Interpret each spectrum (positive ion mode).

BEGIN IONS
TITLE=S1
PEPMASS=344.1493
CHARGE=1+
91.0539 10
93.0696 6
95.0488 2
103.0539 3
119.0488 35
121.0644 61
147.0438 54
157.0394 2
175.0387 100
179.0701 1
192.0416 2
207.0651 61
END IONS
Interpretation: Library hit: N-trans-Sinapoyltyramine; C19H21NO5; [M+H]+; COc1cc(C=CC(=O)NCCc2ccc(O)cc2)cc(OC)c1O. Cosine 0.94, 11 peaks. Retention 6.1 min.
Peak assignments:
- m/z 207.0651 C11H11O4+ (piece *C(=O)C=Cc1cc(OC)c(O)c(OC)c1)
- m/z 179.0701 C10H11O3+ (piece *C=Cc1cc(OC)c(O)c(OC)c1)
- m/z 175.0387 C10H7O3+
- m/z 147.0438 C9H7O2+ coumaroyl acylium
- m/z 121.0644 C8H9O+ (piece *CCc1ccc(O)cc1)
- m/z 119.0488 C8H7O+
- m/z 103.0539 C8H7+
- m/z 93.0696 C7H9+
- m/z 91.0539 C7H7+ benzyl/tropylium

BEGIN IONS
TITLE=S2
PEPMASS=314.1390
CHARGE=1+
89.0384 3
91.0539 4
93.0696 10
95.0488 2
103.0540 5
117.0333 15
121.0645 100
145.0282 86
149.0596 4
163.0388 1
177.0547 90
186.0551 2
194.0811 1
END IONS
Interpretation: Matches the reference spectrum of feruloyltyramine. Formula C18H19NO4, ion [M+H]+, structure COc1cc(C=CC(=O)NCCc2ccc(O)cc2)ccc1O. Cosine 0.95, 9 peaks. Retention 6.1 min.
Peak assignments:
- m/z 194.0811 C10H12NO3+ (piece *NC(=O)C=Cc1ccc(O)c(OC)c1)
- m/z 177.0547 C10H9O3+ feruloyl acylium
- m/z 163.0388 C9H7O3+ caffeoyl acylium
- m/z 149.0596 C9H9O2+ (piece *C=Cc1ccc(O)c(OC)c1)
- m/z 145.0282 C9H5O2+
- m/z 121.0645 C8H9O+ (piece *CCc1ccc(O)cc1)
- m/z 117.0333 C8H5O+
- m/z 103.0540 C8H7+
- m/z 95.0488 C6H7O+ (piece *c1ccc(O)cc1)
- m/z 93.0696 C7H9+
- m/z 91.0539 C7H7+ benzyl/tropylium
- m/z 89.0384 C7H5+

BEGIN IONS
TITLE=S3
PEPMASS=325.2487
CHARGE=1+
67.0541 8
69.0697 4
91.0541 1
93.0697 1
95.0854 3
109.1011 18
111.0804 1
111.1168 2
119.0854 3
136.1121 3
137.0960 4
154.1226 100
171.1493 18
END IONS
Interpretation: Ion C18H33N2O3+, likely [M+H]+ of C18H32N2O3; structure open. Confidence 0.86. Retention 6.1 min.
Peak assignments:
- m/z 171.1493 C9H19N2O+
- m/z 154.1226 C9H16NO+
- m/z 137.0960 C9H13O+
- m/z 109.1011 C8H13+
- m/z 67.0541 C5H7+

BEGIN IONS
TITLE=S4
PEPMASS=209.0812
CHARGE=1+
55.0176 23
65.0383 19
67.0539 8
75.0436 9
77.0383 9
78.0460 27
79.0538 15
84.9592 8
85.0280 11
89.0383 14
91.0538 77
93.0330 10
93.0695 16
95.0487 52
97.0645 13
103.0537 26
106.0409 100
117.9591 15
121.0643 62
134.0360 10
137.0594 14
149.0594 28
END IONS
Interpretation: Composition C11H13O4+; not identified further. Confidence 1.00. Retention 6.1 min.
Peak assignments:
- m/z 149.0594 C9H9O2+ (C2H4O2 lost)
- m/z 137.0594 C8H9O2+ (C3H4O2 lost)
- m/z 121.0643 C8H9O+ (C3H4O3 lost)
- m/z 106.0409 C7H6O+•
- m/z 103.0537 C8H7+
- m/z 97.0645 C6H9O+
- m/z 95.0487 C6H7O+
- m/z 93.0695 C7H9+
- m/z 93.0330 C6H5O+
- m/z 91.0538 C7H7+
- m/z 89.0383 C7H5+
- m/z 85.0280 C4H5O2+
- m/z 79.0538 C6H7+
- m/z 78.0460 C6H6+•
- m/z 77.0383 C6H5+
- m/z 75.0436 C3H7O2+
- m/z 67.0539 C5H7+
- m/z 65.0383 C5H5+
- m/z 55.0176 C3H3O+

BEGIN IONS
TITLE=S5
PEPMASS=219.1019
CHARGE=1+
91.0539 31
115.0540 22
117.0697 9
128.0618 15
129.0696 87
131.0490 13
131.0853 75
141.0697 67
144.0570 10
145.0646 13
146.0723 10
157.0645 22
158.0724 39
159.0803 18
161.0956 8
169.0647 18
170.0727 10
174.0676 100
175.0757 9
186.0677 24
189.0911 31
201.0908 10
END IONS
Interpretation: Composition C13H15O3+; not identified further. Confidence 1.00. Retention 6.2 min.
Peak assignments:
- m/z 201.0908 C13H13O2+ (H2O lost)
- m/z 189.0911 C12H13O2+ (CH2O lost)
- m/z 186.0677 C12H10O2+•
- m/z 175.0757 C11H11O2+ (C2H4O lost)
- m/z 174.0676 C11H10O2+•
- m/z 169.0647 C12H9O+ (CH6O2 lost)
- m/z 161.0956 C11H13O+ (C2H2O2 lost)
- m/z 159.0803 C11H11O+ (C2H4O2 lost)
- m/z 158.0724 C11H10O+•
- m/z 157.0645 C11H9O+ (C2H6O2 lost)
- m/z 145.0646 C10H9O+ (C3H6O2 lost)
- m/z 141.0697 C11H9+ (C2H6O3 lost)
- m/z 131.0853 C10H11+ (C3H4O3 lost)
- m/z 131.0490 C9H7O+ (C4H8O2 lost)
- m/z 129.0696 C10H9+ (C3H6O3 lost)
- m/z 128.0618 C10H8+•
- m/z 117.0697 C9H9+
- m/z 115.0540 C9H7+
- m/z 91.0539 C7H7+

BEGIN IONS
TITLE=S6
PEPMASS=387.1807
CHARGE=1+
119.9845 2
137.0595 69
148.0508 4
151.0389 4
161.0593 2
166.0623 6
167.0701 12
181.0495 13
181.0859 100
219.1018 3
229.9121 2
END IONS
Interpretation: Composition C22H27O6+; not identified further. Confidence 1.00. Retention 6.3 min.
Peak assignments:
- m/z 181.0859 C10H13O3+
- m/z 181.0495 C9H9O4+
- m/z 167.0701 C9H11O3+
- m/z 137.0595 C8H9O2+

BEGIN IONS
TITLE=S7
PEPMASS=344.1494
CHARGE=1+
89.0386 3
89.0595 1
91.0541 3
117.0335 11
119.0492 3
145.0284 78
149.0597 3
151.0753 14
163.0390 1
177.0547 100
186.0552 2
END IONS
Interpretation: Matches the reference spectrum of n-feruloyl-3-methoxytyramine. Formula C19H21NO5, ion [M+H]+, structure COc1cc(C=CC(O)=NCCc2ccc(O)c(OC)c2)ccc1O. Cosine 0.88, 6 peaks. Retention 6.3 min.
Peak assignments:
- m/z 177.0547 C10H9O3+
- m/z 151.0753 C9H11O2+
- m/z 149.0597 C9H9O2+
- m/z 145.0284 C9H5O2+
- m/z 119.0492 C8H7O+
- m/z 117.0335 C8H5O+

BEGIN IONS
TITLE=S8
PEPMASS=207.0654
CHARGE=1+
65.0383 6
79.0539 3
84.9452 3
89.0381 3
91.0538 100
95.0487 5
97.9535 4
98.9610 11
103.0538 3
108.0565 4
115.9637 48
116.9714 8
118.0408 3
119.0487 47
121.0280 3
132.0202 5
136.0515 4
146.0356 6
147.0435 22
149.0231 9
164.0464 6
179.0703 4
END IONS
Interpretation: Sinapic acid, COc1cc(C=CC(=O)O)cc(OC)c1O or a close isomer (C11H12O5, [M+H-H2O]+). Class: Cinnamic acids and derivatives. Confidence 0.94. Retention 6.3 min.
Peak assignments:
- m/z 149.0231 C8H5O3+ (C3H6O lost)
- m/z 147.0435 C9H7O2+ (C2H4O2 lost)
- m/z 119.0487 C8H7O+ (C3H4O3 lost)
- m/z 95.0487 C6H7O+
- m/z 91.0538 C7H7+
- m/z 65.0383 C5H5+
Candidates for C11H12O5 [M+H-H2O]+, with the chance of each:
- Sinapic acid, COc1cc(C=CC(=O)O)cc(OC)c1O, p=0.45
- something else, p=0.55

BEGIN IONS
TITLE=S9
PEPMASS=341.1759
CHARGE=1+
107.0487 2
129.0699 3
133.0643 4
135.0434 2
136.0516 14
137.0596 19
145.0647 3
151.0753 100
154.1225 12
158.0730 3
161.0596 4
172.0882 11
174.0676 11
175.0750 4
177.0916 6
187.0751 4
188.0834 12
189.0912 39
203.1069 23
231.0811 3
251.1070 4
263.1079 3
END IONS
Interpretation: Composition C21H25O4+; not identified further. Confidence 0.99. Retention 6.4 min.
Peak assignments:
- m/z 203.1069 C13H15O2+
- m/z 189.0912 C12H13O2+
- m/z 188.0834 C12H12O2+•
- m/z 174.0676 C11H10O2+•
- m/z 172.0882 C12H12O+•
- m/z 151.0753 C9H11O2+
- m/z 137.0596 C8H9O2+
- m/z 136.0516 C8H8O2+•

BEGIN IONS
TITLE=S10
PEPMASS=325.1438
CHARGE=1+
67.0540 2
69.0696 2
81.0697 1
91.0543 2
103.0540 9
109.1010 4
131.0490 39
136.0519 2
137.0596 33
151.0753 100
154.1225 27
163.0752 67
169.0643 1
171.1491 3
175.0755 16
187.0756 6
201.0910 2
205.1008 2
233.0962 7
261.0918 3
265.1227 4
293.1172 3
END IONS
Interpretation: Composition C20H21O4+; not identified further. Confidence 1.00. Retention 6.4 min.
Peak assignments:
- m/z 233.0962 C17H13O+ (C3H8O3 lost)
- m/z 187.0756 C12H11O2+
- m/z 175.0755 C11H11O2+
- m/z 163.0752 C10H11O2+
- m/z 151.0753 C9H11O2+
- m/z 137.0596 C8H9O2+
- m/z 131.0490 C9H7O+
- m/z 109.1010 C8H13+
- m/z 103.0540 C8H7+

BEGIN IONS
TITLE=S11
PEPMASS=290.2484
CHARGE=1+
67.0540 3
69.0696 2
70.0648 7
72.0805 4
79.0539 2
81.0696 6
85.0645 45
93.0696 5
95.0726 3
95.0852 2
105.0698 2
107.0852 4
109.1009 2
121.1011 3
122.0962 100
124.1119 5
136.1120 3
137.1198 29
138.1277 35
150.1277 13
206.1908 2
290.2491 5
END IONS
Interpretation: Best ion formula, uncertain: C19H32NO+. Confidence 0.66. Retention 6.4 min.
Peak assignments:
- m/z 290.2491 C19H32NO+ precursor
- m/z 150.1277 C10H16N+
- m/z 138.1277 C9H16N+
- m/z 124.1119 C8H14N+
- m/z 122.0962 C8H12N+
- m/z 107.0852 C8H11+
- m/z 93.0696 C7H9+
- m/z 85.0645 C5H9O+
- m/z 81.0696 C6H9+
- m/z 72.0805 C4H10N+
- m/z 70.0648 C4H8N+

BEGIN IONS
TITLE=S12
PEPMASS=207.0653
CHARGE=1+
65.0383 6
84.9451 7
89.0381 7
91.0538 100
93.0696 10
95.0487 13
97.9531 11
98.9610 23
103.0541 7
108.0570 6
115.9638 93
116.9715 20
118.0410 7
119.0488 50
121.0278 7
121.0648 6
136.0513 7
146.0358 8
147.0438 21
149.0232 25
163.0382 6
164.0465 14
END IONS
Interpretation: Composition C11H11O4+; not identified further. Confidence 1.00. Retention 6.4 min.
Peak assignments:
- m/z 164.0465 C9H8O3+•
- m/z 163.0382 C9H7O3+ (C2H4O lost)
- m/z 149.0232 C8H5O3+ (C3H6O lost)
- m/z 147.0438 C9H7O2+ (C2H4O2 lost)
- m/z 121.0648 C8H9O+ (C3H2O3 lost)
- m/z 121.0278 C7H5O2+ (C4H6O2 lost)
- m/z 119.0488 C8H7O+ (C3H4O3 lost)
- m/z 103.0541 C8H7+
- m/z 95.0487 C6H7O+
- m/z 93.0696 C7H9+
- m/z 91.0538 C7H7+
- m/z 89.0381 C7H5+
- m/z 65.0383 C5H5+
Candidates, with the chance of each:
- Sinapic acid, COc1cc(C=CC(=O)O)cc(OC)c1O as [M+H-H2O]+, p=0.30
- 3-(4-hydroxy-3,5-dimethoxyphenyl)prop-2-ynal, COc1cc(C#CC=O)cc(OC)c1O as [M+H]+, p=0.06
- something else, p=0.64

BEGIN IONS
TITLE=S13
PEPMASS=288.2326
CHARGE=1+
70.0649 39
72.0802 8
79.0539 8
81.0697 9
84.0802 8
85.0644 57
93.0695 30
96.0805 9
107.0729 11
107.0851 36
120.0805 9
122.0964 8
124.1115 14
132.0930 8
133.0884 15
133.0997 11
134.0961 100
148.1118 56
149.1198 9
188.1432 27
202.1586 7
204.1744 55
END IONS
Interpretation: Best ion formula, uncertain: C19H30NO+. Confidence 0.77. Retention 6.5 min.
Peak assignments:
- m/z 204.1744 C14H22N+ (C5H8O lost)
- m/z 202.1586 C14H20N+ (C5H10O lost)
- m/z 188.1432 C13H18N+
- m/z 148.1118 C10H14N+
- m/z 134.0961 C9H12N+
- m/z 124.1115 C8H14N+
- m/z 122.0964 C8H12N+
- m/z 120.0805 C8H10N+
- m/z 107.0851 C8H11+
- m/z 107.0729 C7H9N+•
- m/z 96.0805 C6H10N+
- m/z 93.0695 C7H9+
- m/z 85.0644 C5H9O+
- m/z 84.0802 C5H10N+
- m/z 81.0697 C6H9+
- m/z 79.0539 C6H7+
- m/z 72.0802 C4H10N+
- m/z 70.0649 C4H8N+
Candidates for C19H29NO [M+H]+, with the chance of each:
- Gephyrotoxin, C#CC=CCC1CCCC2C1CCC1CCC(CCO)N12, p=0.14
- CCCC(CCC)C(=CC1=CCC(CC)=CC=N1)C(C)=O, p=0.10
- 3,7-dimethyl-8-(4-propan-2-ylanilino)octa-2,6-dien-1-ol, CC(=CCO)CCC=C(C)CNc1ccc(C(C)C)cc1, p=0.04
- something else, p=0.72

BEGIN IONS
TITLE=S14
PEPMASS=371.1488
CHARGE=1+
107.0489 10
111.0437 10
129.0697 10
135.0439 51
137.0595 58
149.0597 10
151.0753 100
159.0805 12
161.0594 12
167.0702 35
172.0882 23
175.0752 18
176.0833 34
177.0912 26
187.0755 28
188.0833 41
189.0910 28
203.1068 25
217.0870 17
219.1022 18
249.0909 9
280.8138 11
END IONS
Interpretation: Composition C21H23O6+; not identified further. Confidence 1.00. Retention 6.7 min.
Peak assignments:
- m/z 249.0909 C17H13O2+
- m/z 203.1068 C13H15O2+
- m/z 189.0910 C12H13O2+
- m/z 188.0833 C12H12O2+•
- m/z 187.0755 C12H11O2+
- m/z 177.0912 C11H13O2+
- m/z 176.0833 C11H12O2+•
- m/z 175.0752 C11H11O2+
- m/z 172.0882 C12H12O+•
- m/z 167.0702 C9H11O3+
- m/z 161.0594 C10H9O2+
- m/z 159.0805 C11H11O+
- m/z 151.0753 C9H11O2+
- m/z 149.0597 C9H9O2+
- m/z 137.0595 C8H9O2+
- m/z 135.0439 C8H7O2+
- m/z 129.0697 C10H9+
- m/z 111.0437 C6H7O2+
- m/z 107.0489 C7H7O+

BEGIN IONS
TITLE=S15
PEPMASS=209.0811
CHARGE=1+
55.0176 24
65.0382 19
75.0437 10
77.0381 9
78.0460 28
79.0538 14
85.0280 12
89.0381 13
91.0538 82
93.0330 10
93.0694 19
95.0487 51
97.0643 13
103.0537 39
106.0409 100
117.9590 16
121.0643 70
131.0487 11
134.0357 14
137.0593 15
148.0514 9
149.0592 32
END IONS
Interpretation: Composition C11H13O4+; not identified further. Confidence 1.00. Retention 6.8 min.
Peak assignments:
- m/z 149.0592 C9H9O2+ (C2H4O2 lost)
- m/z 137.0593 C8H9O2+ (C3H4O2 lost)
- m/z 134.0357 C8H6O2+•
- m/z 131.0487 C9H7O+ (C2H6O3 lost)
- m/z 121.0643 C8H9O+ (C3H4O3 lost)
- m/z 106.0409 C7H6O+•
- m/z 103.0537 C8H7+
- m/z 97.0643 C6H9O+
- m/z 95.0487 C6H7O+
- m/z 93.0694 C7H9+
- m/z 93.0330 C6H5O+
- m/z 91.0538 C7H7+
- m/z 89.0381 C7H5+
- m/z 85.0280 C4H5O2+
- m/z 79.0538 C6H7+
- m/z 78.0460 C6H6+•
- m/z 77.0381 C6H5+
- m/z 75.0437 C3H7O2+
- m/z 65.0382 C5H5+
- m/z 55.0176 C3H3O+

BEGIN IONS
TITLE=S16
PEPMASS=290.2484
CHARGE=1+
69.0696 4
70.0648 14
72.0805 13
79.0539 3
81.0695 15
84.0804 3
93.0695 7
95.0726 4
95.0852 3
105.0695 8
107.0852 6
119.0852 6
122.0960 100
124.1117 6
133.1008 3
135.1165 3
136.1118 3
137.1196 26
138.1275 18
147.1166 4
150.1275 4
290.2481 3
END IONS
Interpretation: Best ion formula, uncertain: C19H32NO+. Confidence 0.66. Retention 6.8 min.
Peak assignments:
- m/z 290.2481 C19H32NO+ precursor
- m/z 147.1166 C11H15+
- m/z 138.1275 C9H16N+
- m/z 124.1117 C8H14N+
- m/z 122.0960 C8H12N+
- m/z 119.0852 C9H11+
- m/z 107.0852 C8H11+
- m/z 105.0695 C8H9+
- m/z 93.0695 C7H9+
- m/z 81.0695 C6H9+
- m/z 72.0805 C4H10N+
- m/z 70.0648 C4H8N+
- m/z 69.0696 C5H9+

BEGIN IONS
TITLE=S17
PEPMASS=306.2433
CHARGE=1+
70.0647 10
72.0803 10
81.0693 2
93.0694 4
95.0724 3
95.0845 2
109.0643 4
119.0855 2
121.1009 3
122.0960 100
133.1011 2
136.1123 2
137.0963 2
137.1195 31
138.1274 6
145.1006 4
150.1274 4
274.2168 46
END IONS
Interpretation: Composition C19H32NO2+; not identified further. Confidence 1.00. Retention 6.8 min.
Peak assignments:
- m/z 274.2168 C18H28NO+ (CH4O lost)
- m/z 138.1274 C9H16N+
- m/z 122.0960 C8H12N+
- m/z 93.0694 C7H9+
- m/z 72.0803 C4H10N+
- m/z 70.0647 C4H8N+

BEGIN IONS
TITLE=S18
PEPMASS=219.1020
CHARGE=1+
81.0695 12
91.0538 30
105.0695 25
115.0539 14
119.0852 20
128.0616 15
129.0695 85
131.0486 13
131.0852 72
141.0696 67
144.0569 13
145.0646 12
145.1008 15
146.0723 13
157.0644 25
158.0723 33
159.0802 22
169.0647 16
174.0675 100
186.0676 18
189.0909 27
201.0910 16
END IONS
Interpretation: Composition C13H15O3+; not identified further. Confidence 1.00. Retention 6.8 min.
Peak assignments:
- m/z 201.0910 C13H13O2+ (H2O lost)
- m/z 189.0909 C12H13O2+ (CH2O lost)
- m/z 186.0676 C12H10O2+•
- m/z 174.0675 C11H10O2+•
- m/z 169.0647 C12H9O+ (CH6O2 lost)
- m/z 159.0802 C11H11O+ (C2H4O2 lost)
- m/z 158.0723 C11H10O+•
- m/z 157.0644 C11H9O+ (C2H6O2 lost)
- m/z 146.0723 C10H10O+•
- m/z 145.1008 C11H13+ (C2H2O3 lost)
- m/z 145.0646 C10H9O+ (C3H6O2 lost)
- m/z 144.0569 C10H8O+•
- m/z 141.0696 C11H9+ (C2H6O3 lost)
- m/z 131.0852 C10H11+ (C3H4O3 lost)
- m/z 131.0486 C9H7O+ (C4H8O2 lost)
- m/z 129.0695 C10H9+ (C3H6O3 lost)
- m/z 128.0616 C10H8+•
- m/z 119.0852 C9H11+
- m/z 115.0539 C9H7+
- m/z 105.0695 C8H9+
- m/z 91.0538 C7H7+
- m/z 81.0695 C6H9+

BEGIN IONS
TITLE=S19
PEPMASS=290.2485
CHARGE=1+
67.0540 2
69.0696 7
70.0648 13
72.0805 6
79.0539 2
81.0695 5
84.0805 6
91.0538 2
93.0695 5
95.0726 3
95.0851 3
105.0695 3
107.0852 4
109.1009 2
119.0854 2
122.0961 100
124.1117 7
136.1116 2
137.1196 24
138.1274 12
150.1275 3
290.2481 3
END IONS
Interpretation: Best ion formula, uncertain: C19H32NO+. Confidence 0.66. Retention 7.0 min.
Peak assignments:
- m/z 290.2481 C19H32NO+ precursor
- m/z 138.1274 C9H16N+
- m/z 124.1117 C8H14N+
- m/z 122.0961 C8H12N+
- m/z 93.0695 C7H9+
- m/z 84.0805 C5H10N+
- m/z 81.0695 C6H9+
- m/z 72.0805 C4H10N+
- m/z 70.0648 C4H8N+
- m/z 69.0696 C5H9+

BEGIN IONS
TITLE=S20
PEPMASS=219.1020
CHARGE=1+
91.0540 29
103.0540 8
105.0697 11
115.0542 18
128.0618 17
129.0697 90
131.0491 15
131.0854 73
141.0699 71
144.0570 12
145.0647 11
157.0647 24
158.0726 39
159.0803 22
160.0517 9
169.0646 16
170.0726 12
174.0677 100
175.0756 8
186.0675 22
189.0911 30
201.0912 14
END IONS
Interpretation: Composition C13H15O3+; not identified further. Confidence 1.00. Retention 7.0 min.
Peak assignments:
- m/z 201.0912 C13H13O2+ (H2O lost)
- m/z 189.0911 C12H13O2+ (CH2O lost)
- m/z 186.0675 C12H10O2+•
- m/z 175.0756 C11H11O2+ (C2H4O lost)
- m/z 174.0677 C11H10O2+•
- m/z 170.0726 C12H10O+•
- m/z 169.0646 C12H9O+ (CH6O2 lost)
- m/z 159.0803 C11H11O+ (C2H4O2 lost)
- m/z 158.0726 C11H10O+•
- m/z 157.0647 C11H9O+ (C2H6O2 lost)
- m/z 145.0647 C10H9O+ (C3H6O2 lost)
- m/z 144.0570 C10H8O+•
- m/z 141.0699 C11H9+ (C2H6O3 lost)
- m/z 131.0854 C10H11+ (C3H4O3 lost)
- m/z 131.0491 C9H7O+ (C4H8O2 lost)
- m/z 129.0697 C10H9+ (C3H6O3 lost)
- m/z 128.0618 C10H8+•
- m/z 115.0542 C9H7+
- m/z 105.0697 C8H9+
- m/z 103.0540 C8H7+
- m/z 91.0540 C7H7+

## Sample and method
Source: Piper nigrum
Method: Orbitrap ID-X, LC-MS/MS
Study: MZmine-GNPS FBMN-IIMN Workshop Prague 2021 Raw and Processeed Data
